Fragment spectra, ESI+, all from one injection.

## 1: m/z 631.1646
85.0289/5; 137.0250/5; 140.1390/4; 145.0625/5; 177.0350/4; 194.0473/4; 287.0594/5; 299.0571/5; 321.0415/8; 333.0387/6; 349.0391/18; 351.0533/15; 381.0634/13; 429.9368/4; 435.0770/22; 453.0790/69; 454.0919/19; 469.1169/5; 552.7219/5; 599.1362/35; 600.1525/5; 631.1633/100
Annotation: Likely formula C28H32O15 ([M+Na]+, ion C28H32NaO15+). Retention time: 3.2 min.
Assigned peaks: 85.0289 C4H5O2+; 145.0625 C8H10NaO+; 287.0594 C8H15O11+; 299.0571 C7H16NaO11+; 321.0415 C9H14NaO11+; 351.0533 C10H16NaO12+; 381.0634 C11H18NaO13+; 435.0770 C16H19O14+; 453.0790 C21H18NaO10+; 599.1362 C27H28NaO14+ loss of CH4O; 631.1633 precursor

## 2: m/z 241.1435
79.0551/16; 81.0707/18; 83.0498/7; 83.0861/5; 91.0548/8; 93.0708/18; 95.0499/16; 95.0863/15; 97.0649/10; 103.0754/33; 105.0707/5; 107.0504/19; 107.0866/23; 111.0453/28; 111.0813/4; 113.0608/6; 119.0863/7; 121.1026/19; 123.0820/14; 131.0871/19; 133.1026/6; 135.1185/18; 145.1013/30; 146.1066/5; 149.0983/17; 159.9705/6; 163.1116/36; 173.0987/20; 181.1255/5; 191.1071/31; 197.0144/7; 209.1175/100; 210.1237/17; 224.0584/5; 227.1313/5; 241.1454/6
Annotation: Likely formula C13H20O4 ([M+H]+, ion C13H21O4+). Retention time: 3.2 min.
Assigned peaks: 79.0551 C6H7+; 81.0707 C6H9+; 83.0498 C5H7O+; 83.0861 C6H11+; 91.0548 C7H7+; 93.0708 C7H9+; 95.0499 C6H7O+; 95.0863 C7H11+; 97.0649 C6H9O+; 103.0754 C5H11O2+; 105.0707 C8H9+; 111.0813 C7H11O+; 119.0863 C9H11+; 145.1013 C11H13+ loss of C2H8O4; 163.1116 C11H15O+ loss of C2H6O3; 191.1071 C12H15O2+ loss of CH6O2; 209.1175 C12H17O3+ loss of CH4O; 241.1454 precursor
Candidates for C13H20O4 [M+H]+, with the chance of each: methyl 7-(3-hydroxy-5-oxocyclopenten-1-yl)heptanoate, COC(=O)CCCCCCC1=CC(O)CC1=O, p=10%; methyl 7-(2,5-dioxocyclopentyl)heptanoate, COC(=O)CCCCCCC1C(=O)CCC1=O, p=3%; something else, p=87%

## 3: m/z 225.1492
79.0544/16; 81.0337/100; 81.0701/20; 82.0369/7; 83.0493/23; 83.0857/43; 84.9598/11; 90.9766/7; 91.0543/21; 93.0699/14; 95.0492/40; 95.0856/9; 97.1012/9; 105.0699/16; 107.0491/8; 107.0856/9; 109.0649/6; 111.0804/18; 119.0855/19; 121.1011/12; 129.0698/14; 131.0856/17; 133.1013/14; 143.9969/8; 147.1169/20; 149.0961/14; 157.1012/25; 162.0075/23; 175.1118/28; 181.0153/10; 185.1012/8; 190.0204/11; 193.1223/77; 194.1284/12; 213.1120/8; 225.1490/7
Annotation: Likely formula C13H20O3 ([M+H]+, ion C13H21O3+). Retention time: 3.8 min.
Assigned peaks: 79.0544 C6H7+; 81.0337 C5H5O+; 81.0701 C6H9+; 83.0493 C5H7O+; 83.0857 C6H11+; 91.0543 C7H7+; 93.0699 C7H9+; 95.0492 C6H7O+; 95.0856 C7H11+; 97.1012 C7H13+; 105.0699 C8H9+; 107.0491 C7H7O+; 107.0856 C8H11+; 109.0649 C7H9O+; 111.0804 C7H11O+; 119.0855 C9H11+; 121.1011 C9H13+; 129.0698 C10H9+ loss of C3H12O3; 131.0856 C10H11+ loss of C3H10O3; 133.1013 C10H13+ loss of C3H8O3; 147.1169 C11H15+ loss of C2H6O3; 149.0961 C10H13O+ loss of C3H8O2; 157.1012 C12H13+ loss of CH8O3; 175.1118 C12H15O+ loss of CH6O2; 193.1223 C12H17O2+ loss of CH4O; 225.1490 precursor
Candidates for C13H20O3 [M+H]+, with the chance of each: methyl 8-(furan-2-yl)octanoate, COC(=O)CCCCCCCc1ccco1, p=35%; something else, p=65%

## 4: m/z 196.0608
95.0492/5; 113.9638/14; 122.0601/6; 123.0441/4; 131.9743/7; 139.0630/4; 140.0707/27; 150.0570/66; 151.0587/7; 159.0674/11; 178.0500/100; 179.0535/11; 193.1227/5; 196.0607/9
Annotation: Likely formula C9H9NO4 ([M+H]+, ion C9H10NO4+). Retention time: 3.8 min.
Assigned peaks: 95.0492 C6H7O+; 122.0601 C7H8NO+ loss of C2H2O3; 123.0441 C7H7O2+ loss of C2H3NO2; 140.0707 C7H10NO2+ loss of C2O2; 178.0500 C9H8NO3+ loss of H2O; 196.0607 precursor
Candidates for C9H9NO4 [M+H]+, with the chance of each: 2-Hydroxy-7-methoxy-2H-1,4-benzoxazin-3(4H)-one, COc1ccc2c(c1)OC(O)C(=O)N2, p=42%; something else, p=58%

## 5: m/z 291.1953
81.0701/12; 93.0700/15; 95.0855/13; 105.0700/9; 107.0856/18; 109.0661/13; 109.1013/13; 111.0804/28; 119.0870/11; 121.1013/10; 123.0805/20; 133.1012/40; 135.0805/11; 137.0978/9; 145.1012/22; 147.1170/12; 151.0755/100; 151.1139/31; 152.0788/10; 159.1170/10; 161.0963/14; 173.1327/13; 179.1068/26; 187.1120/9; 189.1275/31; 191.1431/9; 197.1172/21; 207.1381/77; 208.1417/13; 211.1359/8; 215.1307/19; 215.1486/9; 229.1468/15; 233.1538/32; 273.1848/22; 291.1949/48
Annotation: The ion is C18H27O3+. Retention time: 4.0 min.
Assigned peaks: 81.0701 C6H9+; 93.0700 C7H9+; 95.0855 C7H11+; 105.0700 C8H9+; 107.0856 C8H11+; 109.1013 C8H13+; 111.0804 C7H11O+; 121.1013 C9H13+; 123.0805 C8H11O+; 133.1012 C10H13+; 135.0805 C9H11O+; 145.1012 C11H13+; 147.1170 C11H15+; 151.0755 C9H11O2+; 159.1170 C12H15+; 161.0963 C11H13O+; 173.1327 C13H17+; 179.1068 C11H15O2+; 187.1120 C13H15O+; 189.1275 C13H17O+; 191.1431 C13H19O+; 197.1172 C11H17O3+ loss of C7H10; 207.1381 C13H19O2+ loss of C5H8O; 233.1538 C15H21O2+ loss of C3H6O; 273.1848 C18H25O2+ loss of H2O; 291.1949 precursor

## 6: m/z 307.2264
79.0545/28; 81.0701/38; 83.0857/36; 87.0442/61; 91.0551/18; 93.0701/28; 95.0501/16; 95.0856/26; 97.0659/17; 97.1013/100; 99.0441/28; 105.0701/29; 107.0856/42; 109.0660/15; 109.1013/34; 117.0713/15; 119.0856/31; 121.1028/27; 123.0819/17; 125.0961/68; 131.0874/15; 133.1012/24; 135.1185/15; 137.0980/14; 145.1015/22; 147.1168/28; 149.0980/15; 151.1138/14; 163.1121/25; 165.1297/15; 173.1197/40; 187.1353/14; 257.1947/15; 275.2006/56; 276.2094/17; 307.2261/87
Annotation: The ion is C19H31O3+. Retention time: 4.1 min.
Assigned peaks: 79.0545 C6H7+; 81.0701 C6H9+; 83.0857 C6H11+; 87.0442 C4H7O2+; 91.0551 C7H7+; 93.0701 C7H9+; 95.0501 C6H7O+; 95.0856 C7H11+; 97.1013 C7H13+; 99.0441 C5H7O2+; 105.0701 C8H9+; 107.0856 C8H11+; 109.1013 C8H13+; 119.0856 C9H11+; 125.0961 C8H13O+; 133.1012 C10H13+; 145.1015 C11H13+; 147.1168 C11H15+; 163.1121 C11H15O+; 275.2006 C18H27O2+ loss of CH4O; 276.2094 C18H28O2+•; 307.2261 precursor

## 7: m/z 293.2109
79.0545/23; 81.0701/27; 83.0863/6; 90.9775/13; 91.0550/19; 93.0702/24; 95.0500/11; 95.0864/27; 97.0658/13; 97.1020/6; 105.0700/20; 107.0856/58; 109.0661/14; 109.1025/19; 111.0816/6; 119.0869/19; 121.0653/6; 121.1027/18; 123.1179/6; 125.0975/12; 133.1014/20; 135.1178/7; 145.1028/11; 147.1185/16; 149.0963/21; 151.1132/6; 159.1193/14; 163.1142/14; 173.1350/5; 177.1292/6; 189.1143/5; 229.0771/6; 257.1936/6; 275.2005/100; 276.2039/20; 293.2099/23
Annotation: The ion is C18H29O3+. Likely class: Fatty Acyls. Retention time: 4.1 min.
Assigned peaks: 79.0545 C6H7+; 81.0701 C6H9+; 83.0863 C6H11+; 91.0550 C7H7+; 93.0702 C7H9+; 95.0500 C6H7O+; 95.0864 C7H11+; 97.0658 C6H9O+; 97.1020 C7H13+; 105.0700 C8H9+; 107.0856 C8H11+; 121.0653 C8H9O+; 133.1014 C10H13+; 135.1178 C10H15+; 149.0963 C10H13O+; 275.2005 C18H27O2+ loss of H2O; 293.2099 precursor

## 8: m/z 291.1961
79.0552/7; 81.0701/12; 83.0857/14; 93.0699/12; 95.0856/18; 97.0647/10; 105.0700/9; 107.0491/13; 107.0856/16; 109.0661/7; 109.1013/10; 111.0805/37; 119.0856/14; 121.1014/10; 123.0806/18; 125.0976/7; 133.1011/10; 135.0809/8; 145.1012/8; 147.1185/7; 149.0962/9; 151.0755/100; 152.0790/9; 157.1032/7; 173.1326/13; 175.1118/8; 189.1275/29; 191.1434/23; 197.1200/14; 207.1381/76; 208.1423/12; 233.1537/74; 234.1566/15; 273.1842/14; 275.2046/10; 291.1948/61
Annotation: The ion is C18H27O3+. Retention time: 4.1 min.
Assigned peaks: 79.0552 C6H7+; 81.0701 C6H9+; 83.0857 C6H11+; 93.0699 C7H9+; 95.0856 C7H11+; 97.0647 C6H9O+; 105.0700 C8H9+; 107.0491 C7H7O+; 107.0856 C8H11+; 109.1013 C8H13+; 111.0805 C7H11O+; 119.0856 C9H11+; 121.1014 C9H13+; 123.0806 C8H11O+; 133.1011 C10H13+; 135.0809 C9H11O+; 145.1012 C11H13+; 149.0962 C10H13O+; 151.0755 C9H11O2+; 173.1326 C13H17+; 175.1118 C12H15O+; 189.1275 C13H17O+; 191.1434 C13H19O+; 207.1381 C13H19O2+ loss of C5H8O; 233.1537 C15H21O2+ loss of C3H6O; 273.1842 C18H25O2+ loss of H2O; 291.1948 precursor

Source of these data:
Organism: Zea mays with Bacillus subtilis
MS platform: Q-Exactive
Preparation in this study: Plant tissue dissected and extracted with methanol; untargeted LC-MS/MS on a Q-Exactive.
This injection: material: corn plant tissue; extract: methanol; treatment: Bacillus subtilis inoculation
Data set: Corn-Bacillus Interaction V
